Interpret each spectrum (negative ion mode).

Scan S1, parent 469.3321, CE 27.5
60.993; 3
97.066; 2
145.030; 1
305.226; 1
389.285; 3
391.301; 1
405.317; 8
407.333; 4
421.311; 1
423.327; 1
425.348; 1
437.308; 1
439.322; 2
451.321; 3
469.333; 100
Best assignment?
Composition C30H45O4-; not identified further. Likely class: Prenol lipids.
Peak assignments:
  60.993 CHO3-
  97.066 C6H9O-
  145.030 C9H5O2-
  389.285 C28H37O- loss of C2H8O3
  391.301 C28H39O- loss of C2H6O3
  405.317 C29H41O- loss of CH2O2 + H2O
  421.311 C29H41O2- loss of CH4O2
  423.327 C29H43O2- loss of CH2O2
  439.322 C29H43O3- loss of CH2O
  451.321 C30H43O3- loss of H2O
  469.333 C30H45O4- (precursor)

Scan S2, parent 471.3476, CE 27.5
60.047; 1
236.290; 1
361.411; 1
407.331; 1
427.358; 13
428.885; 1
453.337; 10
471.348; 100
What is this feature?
Composition C30H47O4-; not identified further.
Peak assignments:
  407.331 C29H43O- loss of CH2O2 + H2O
  427.358 C29H47O2- loss of CO2
  453.337 C30H45O3- loss of H2O
  471.348 C30H47O4- (precursor)

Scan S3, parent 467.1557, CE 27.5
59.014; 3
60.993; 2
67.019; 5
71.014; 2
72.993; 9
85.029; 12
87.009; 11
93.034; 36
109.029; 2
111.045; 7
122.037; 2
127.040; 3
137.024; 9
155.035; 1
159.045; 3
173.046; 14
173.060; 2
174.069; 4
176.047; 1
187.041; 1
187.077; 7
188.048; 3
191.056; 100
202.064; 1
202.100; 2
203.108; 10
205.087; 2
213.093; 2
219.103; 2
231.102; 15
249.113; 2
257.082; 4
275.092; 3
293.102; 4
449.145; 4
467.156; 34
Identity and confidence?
Likely formula C22H28O11 ([M-H]-, ion C22H27O11-). Likely class: Organooxygen compounds.
Peak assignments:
  67.019 C4H3O-
  72.993 C2HO3-
  85.029 C4H5O2-
  87.009 C3H3O3-
  93.034 C6H5O-
  111.045 C6H7O2-
  137.024 C7H5O3-
  173.046 C7H9O5-
  187.077 C12H11O2-
  191.056 C7H11O6-
  203.108 C13H15O2-
  231.102 C14H15O3-
  293.102 C15H17O6-
  449.145 C22H25O10- loss of H2O
  467.156 C22H27O11- (precursor)

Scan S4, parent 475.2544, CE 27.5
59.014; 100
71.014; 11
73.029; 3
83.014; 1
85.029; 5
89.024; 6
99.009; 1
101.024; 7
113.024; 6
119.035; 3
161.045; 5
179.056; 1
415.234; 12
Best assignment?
Composition C23H39O10-; not identified further.
Peak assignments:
  59.014 C2H3O2-
  71.014 C3H3O2-
  85.029 C4H5O2-
  89.024 C3H5O3-
  101.024 C4H5O3-
  113.024 C5H5O3-
  161.045 C6H9O5-
  415.234 C21H35O8- loss of C2H4O2

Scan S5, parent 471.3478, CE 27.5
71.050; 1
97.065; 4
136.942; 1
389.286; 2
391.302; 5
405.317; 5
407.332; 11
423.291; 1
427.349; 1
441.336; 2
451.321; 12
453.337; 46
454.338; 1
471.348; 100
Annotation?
Composition C30H47O4-; not identified further. Likely class: Prenol lipids.
Peak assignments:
  97.065 C6H9O-
  389.286 C28H37O- loss of C2H10O3
  391.302 C28H39O- loss of C2H8O3
  405.317 C29H41O- loss of CH6O3
  407.332 C29H43O- loss of CH2O2 + H2O
  441.336 C29H45O3- loss of CH2O
  453.337 C30H45O3- loss of H2O
  471.348 C30H47O4- (precursor)

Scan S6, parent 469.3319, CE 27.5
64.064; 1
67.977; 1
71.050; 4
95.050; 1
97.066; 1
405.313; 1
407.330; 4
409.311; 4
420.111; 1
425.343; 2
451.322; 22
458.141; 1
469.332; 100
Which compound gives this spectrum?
Composition C30H45O4-; not identified further. Likely class: Prenol lipids.
Peak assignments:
  71.050 C4H7O-
  97.066 C6H9O-
  407.330 C29H43O- loss of CH2O3
  409.311 C28H41O2- loss of C2H4O2
  425.343 C29H45O2- loss of CO2
  451.322 C30H43O3- loss of H2O
  469.332 C30H45O4- (precursor)

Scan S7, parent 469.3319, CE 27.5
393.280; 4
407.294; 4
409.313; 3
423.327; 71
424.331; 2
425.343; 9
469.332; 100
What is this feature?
Composition C30H45O4-; not identified further. Likely class: Prenol lipids.
Peak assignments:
  393.280 C27H37O2- loss of C3H8O2
  423.327 C29H43O2- loss of CH2O2
  425.343 C29H45O2- loss of CO2
  469.332 C30H45O4- (precursor)

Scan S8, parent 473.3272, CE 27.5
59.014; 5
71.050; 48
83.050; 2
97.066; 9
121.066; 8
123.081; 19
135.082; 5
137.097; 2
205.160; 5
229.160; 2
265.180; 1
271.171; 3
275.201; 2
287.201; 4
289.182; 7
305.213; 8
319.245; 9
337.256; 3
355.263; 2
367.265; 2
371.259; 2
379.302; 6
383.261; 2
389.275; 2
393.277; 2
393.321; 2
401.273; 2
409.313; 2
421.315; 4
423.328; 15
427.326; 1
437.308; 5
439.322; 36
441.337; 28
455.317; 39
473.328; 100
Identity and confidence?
Composition C29H45O5-; not identified further.
Peak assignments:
  59.014 C2H3O2-
  71.050 C4H7O-
  83.050 C5H7O-
  97.066 C6H9O-
  121.066 C8H9O-
  123.081 C8H11O-
  135.082 C9H11O-
  137.097 C9H13O-
  205.160 C14H21O-
  229.160 C16H21O-
  271.171 C18H23O2-
  275.201 C18H27O2-
  287.201 C19H27O2-
  305.213 C19H29O3-
  355.263 C24H35O2-
  367.265 C25H35O2-
  371.259 C24H35O3-
  455.317 C29H43O4- loss of H2O
  473.328 C29H45O5- (precursor)

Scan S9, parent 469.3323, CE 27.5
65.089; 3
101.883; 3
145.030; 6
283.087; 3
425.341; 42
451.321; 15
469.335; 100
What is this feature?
Composition C30H45O4-; not identified further.
Peak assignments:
  145.030 C9H5O2-
  425.341 C29H45O2- loss of CO2
  451.321 C30H43O3- loss of H2O
  469.335 C30H45O4- (precursor)

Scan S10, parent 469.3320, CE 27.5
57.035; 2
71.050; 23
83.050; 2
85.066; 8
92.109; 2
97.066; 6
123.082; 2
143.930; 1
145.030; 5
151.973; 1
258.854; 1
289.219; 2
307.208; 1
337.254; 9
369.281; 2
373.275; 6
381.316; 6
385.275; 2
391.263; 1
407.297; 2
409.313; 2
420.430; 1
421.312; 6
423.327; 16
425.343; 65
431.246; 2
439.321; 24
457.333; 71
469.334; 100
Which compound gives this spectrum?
Composition C30H45O4-; not identified further.
Peak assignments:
  71.050 C4H7O-
  85.066 C5H9O-
  97.066 C6H9O-
  145.030 C9H5O2-
  337.254 C24H33O-
  373.275 C24H37O3- loss of C6H8O
  381.316 C27H41O- loss of C3H4O3
  421.312 C29H41O2- loss of CH4O2
  423.327 C29H43O2- loss of CH2O2
  425.343 C29H45O2- loss of CO2
  439.321 C29H43O3- loss of CH2O
  469.334 C30H45O4- (precursor)

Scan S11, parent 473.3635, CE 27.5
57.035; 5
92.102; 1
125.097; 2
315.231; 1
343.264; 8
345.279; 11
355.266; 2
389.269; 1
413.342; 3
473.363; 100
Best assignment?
Composition C30H49O4-; not identified further.
Peak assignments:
  57.035 C3H5O-
  125.097 C8H13O-
  343.264 C23H35O2-
  345.279 C23H37O2-
  389.269 C24H37O4- loss of C6H12
  413.342 C28H45O2- loss of C2H4O2
  473.363 C30H49O4- (precursor)

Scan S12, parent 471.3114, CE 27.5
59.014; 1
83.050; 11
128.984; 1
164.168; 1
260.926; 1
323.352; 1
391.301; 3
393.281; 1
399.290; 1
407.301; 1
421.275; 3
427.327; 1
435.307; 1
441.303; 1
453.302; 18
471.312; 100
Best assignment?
Likely formula C29H44O5 ([M-H]-, ion C29H43O5-).
Peak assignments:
  59.014 C2H3O2-
  83.050 C5H7O-
  391.301 C28H39O- loss of CH4O4
  393.281 C27H37O2- loss of C2H6O3
  399.290 C26H39O3- loss of C3H4O2
  421.275 C28H37O3- loss of CH6O2
  453.302 C29H41O4- loss of H2O
  471.312 C29H43O5- (precursor)

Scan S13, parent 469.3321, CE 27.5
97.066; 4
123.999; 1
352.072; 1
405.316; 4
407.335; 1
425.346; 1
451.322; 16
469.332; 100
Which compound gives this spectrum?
Composition C30H45O4-; not identified further. Likely class: Prenol lipids.
Peak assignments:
  97.066 C6H9O-
  405.316 C29H41O- loss of CH2O2 + H2O
  451.322 C30H43O3- loss of H2O
  469.332 C30H45O4- (precursor)

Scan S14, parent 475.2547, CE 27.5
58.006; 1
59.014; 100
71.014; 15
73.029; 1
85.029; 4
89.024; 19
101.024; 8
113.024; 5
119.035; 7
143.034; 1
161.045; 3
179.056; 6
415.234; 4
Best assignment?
Composition C23H39O10-; not identified further.
Peak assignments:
  59.014 C2H3O2-
  71.014 C3H3O2-
  89.024 C3H5O3-
  101.024 C4H5O3-
  113.024 C5H5O3-
  119.035 C4H7O4-
  179.056 C6H11O6-
  415.234 C21H35O8- loss of C2H4O2

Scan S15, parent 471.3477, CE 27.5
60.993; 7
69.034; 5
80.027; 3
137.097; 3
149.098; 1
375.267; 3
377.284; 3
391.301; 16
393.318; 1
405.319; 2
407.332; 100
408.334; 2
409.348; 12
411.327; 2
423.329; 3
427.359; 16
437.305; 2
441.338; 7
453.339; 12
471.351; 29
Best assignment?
Composition C30H47O4-; not identified further. Likely class: Prenol lipids.
Peak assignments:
  60.993 CHO3-
  69.034 C4H5O-
  391.301 C28H39O- loss of C2H8O3
  407.332 C29H43O- loss of CH2O2 + H2O
  409.348 C29H45O- loss of CH2O3
  441.338 C29H45O3- loss of CH2O
  471.351 C30H47O4- (precursor)

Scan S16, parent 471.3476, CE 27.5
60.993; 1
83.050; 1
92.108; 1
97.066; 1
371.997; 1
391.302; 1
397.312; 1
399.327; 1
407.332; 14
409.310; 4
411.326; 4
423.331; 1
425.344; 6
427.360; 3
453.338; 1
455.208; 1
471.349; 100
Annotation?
Composition C30H47O4-; not identified further. Likely class: Prenol lipids.
Peak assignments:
  60.993 CHO3-
  83.050 C5H7O-
  97.066 C6H9O-
  399.327 C27H43O2- loss of C3H4O2
  407.332 C29H43O- loss of CH2O2 + H2O
  409.310 C28H41O2- loss of C2H6O2
  411.326 C28H43O2- loss of C2H4O2
  453.338 C30H45O3- loss of H2O
  471.349 C30H47O4- (precursor)

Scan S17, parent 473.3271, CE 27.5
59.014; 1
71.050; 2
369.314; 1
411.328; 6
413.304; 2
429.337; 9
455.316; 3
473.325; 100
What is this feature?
Composition C29H45O5-; not identified further.
Peak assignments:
  59.014 C2H3O2-
  71.050 C4H7O-
  411.328 C28H43O2- loss of CH2O3
  429.337 C28H45O3- loss of CO2
  455.316 C29H43O4- loss of H2O
  473.325 C29H45O5- (precursor)

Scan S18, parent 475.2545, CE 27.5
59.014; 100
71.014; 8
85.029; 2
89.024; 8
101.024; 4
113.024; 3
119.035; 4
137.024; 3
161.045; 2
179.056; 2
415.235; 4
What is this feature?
Composition C23H39O10-; not identified further.
Peak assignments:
  59.014 C2H3O2-
  71.014 C3H3O2-
  89.024 C3H5O3-
  101.024 C4H5O3-

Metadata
Source given for the study: Nerium oleander
Instrument: Q Exactive
Title: Reference metabolome of Nerium oleander, several tissues, redundant spectra removed
